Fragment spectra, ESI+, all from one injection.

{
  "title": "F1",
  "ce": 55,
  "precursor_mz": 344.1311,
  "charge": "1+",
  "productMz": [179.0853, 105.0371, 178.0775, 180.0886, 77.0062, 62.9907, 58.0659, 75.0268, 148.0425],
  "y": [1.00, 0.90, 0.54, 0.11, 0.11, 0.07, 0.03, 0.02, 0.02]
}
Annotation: Composition C19H22NO3S+; not identified further. Retention time: 425 s.
Assigned peaks: 62.9907 CH3OS+; 77.0062 C2H5OS+; 105.0371 C4H9OS+; 178.0775 C14H10+•; 179.0853 C14H11+

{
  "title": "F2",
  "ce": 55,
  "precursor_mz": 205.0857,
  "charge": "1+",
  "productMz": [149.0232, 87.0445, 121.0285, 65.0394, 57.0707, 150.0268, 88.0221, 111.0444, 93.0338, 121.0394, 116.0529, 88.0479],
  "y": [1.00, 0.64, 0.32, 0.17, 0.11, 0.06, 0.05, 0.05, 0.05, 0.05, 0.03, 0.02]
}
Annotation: Composition C12H13O3+; not identified further. Retention time: 431 s.
Assigned peaks: 57.0707 C4H9+; 65.0394 C5H5+; 87.0445 C4H7O2+; 93.0338 C6H5O+; 111.0444 C6H7O2+ (C6H6O lost); 121.0285 C7H5O2+ (C5H8O lost); 149.0232 C8H5O3+ (C4H8 lost)

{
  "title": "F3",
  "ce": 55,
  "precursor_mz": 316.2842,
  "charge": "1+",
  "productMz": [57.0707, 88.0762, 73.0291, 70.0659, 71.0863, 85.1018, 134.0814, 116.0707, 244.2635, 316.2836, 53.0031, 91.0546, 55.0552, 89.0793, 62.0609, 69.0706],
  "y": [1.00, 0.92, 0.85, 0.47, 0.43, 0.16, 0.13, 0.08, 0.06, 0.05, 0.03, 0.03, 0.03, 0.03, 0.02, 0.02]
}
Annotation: Composition C18H38NO3+; not identified further. Retention time: 439 s.
Assigned peaks: 57.0707 C4H9+; 70.0659 C4H8N+; 71.0863 C5H11+; 73.0291 C3H5O2+; 85.1018 C6H13+; 88.0762 C4H10NO+; 116.0707 C5H10NO2+; 134.0814 C5H12NO3+; 244.2635 C15H34NO+ (C3H4O2 lost); 316.2836 precursor

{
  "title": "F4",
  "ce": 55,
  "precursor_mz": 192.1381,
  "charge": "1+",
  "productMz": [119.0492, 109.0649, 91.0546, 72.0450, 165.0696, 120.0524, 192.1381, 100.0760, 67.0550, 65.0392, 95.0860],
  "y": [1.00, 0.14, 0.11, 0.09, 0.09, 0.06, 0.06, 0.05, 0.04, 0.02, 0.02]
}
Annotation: Composition C12H18NO+; not identified further. Retention time: 444 s.
Assigned peaks: 72.0450 C3H6NO+; 91.0546 C7H7+; 100.0760 C5H10NO+ (C7H8 lost); 109.0649 C7H9O+ (C5H9N lost); 119.0492 C8H7O+ (C4H11N lost); 192.1381 precursor

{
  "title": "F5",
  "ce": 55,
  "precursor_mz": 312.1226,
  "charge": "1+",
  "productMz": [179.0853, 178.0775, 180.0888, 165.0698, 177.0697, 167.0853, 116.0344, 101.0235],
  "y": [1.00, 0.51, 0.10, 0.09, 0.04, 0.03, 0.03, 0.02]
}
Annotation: Composition C18H18NO4+; not identified further. Retention time: 457 s.
Assigned peaks: 165.0698 C13H9+; 178.0775 C14H10+•; 179.0853 C14H11+

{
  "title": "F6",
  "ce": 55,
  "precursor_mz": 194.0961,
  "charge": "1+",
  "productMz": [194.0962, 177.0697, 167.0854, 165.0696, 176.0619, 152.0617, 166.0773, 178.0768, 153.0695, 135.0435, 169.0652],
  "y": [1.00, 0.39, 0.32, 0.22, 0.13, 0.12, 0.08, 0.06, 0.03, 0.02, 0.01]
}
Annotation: Composition C14H12N+; not identified further. Retention time: 460 s.
Assigned peaks: 152.0617 C12H8+•; 153.0695 C12H9+ (C2H3N lost); 165.0696 C13H9+ (CH3N lost); 166.0773 C13H10+•; 167.0854 C13H11+ (HCN lost); 176.0619 C14H8+•; 177.0697 C14H9+ (NH3 lost); 194.0962 precursor

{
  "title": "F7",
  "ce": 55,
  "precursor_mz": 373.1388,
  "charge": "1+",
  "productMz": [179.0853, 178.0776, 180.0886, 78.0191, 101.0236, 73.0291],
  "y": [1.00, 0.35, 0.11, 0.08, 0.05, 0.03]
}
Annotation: C19H21N2O6+; most likely C19H17NO6 as [M+NH4]+. No structure assigned. Class: Fluorenes. Retention time: 464 s.
Possible structures for C19H17NO6 [M+NH4]+ (probability): O=C(O)CCC(=O)NOC(=O)OCC1c2ccccc2-c2ccccc21: 0.17; O=C(O)CCC(=O)ONC(=O)OCC1c2ccccc2-c2ccccc21 (in silico): 0.06; O=C(O)CCC(=O)NOC(=O)OCc1cccc2c1Cc1ccccc1-2: 0.03; not listed: 0.74
Assigned peaks: 78.0191 CH4NO3+; 101.0236 C4H5O3+; 178.0776 C14H10+•; 179.0853 C14H11+

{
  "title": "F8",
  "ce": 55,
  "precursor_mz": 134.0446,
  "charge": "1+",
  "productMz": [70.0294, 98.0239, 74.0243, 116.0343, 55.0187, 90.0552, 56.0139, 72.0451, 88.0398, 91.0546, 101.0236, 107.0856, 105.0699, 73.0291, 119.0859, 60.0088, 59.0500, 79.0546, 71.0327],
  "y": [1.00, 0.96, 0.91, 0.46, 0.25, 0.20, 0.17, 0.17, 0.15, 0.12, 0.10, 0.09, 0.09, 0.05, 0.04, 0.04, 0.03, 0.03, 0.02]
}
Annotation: C4H8NO4+; most likely C4H7NO4 as [M+H]+. No structure assigned. Retention time: 466 s.
Assigned peaks: 55.0187 C3H3O+ (CH5NO3 lost); 56.0139 C2H2NO+ (C2H6O3 lost); 70.0294 C3H4NO+ (CH2O2 + H2O lost); 72.0451 C3H6NO+ (CH2O3 lost); 73.0291 C3H5O2+ (CH3NO2 lost); 74.0243 C2H4NO2+ (C2H4O2 lost); 88.0398 C3H6NO2+ (CH2O2 lost); 90.0552 C3H8NO2+ (CO2 lost); 98.0239 C4H4NO2+ (2 H2O lost); 116.0343 C4H6NO3+ (H2O lost)

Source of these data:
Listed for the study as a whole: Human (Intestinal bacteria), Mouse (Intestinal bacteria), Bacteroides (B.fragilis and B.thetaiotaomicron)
MS platform: Thermo Q-Exactive HF
Study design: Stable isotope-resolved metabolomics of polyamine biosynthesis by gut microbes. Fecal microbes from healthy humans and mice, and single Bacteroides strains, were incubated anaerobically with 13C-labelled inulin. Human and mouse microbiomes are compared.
Method: Fmoc-derivatization-LC-HRMS
Treatment: 13C-labelled inulin tracer
Time: 24 h
Material: culture medium supernatant
Project: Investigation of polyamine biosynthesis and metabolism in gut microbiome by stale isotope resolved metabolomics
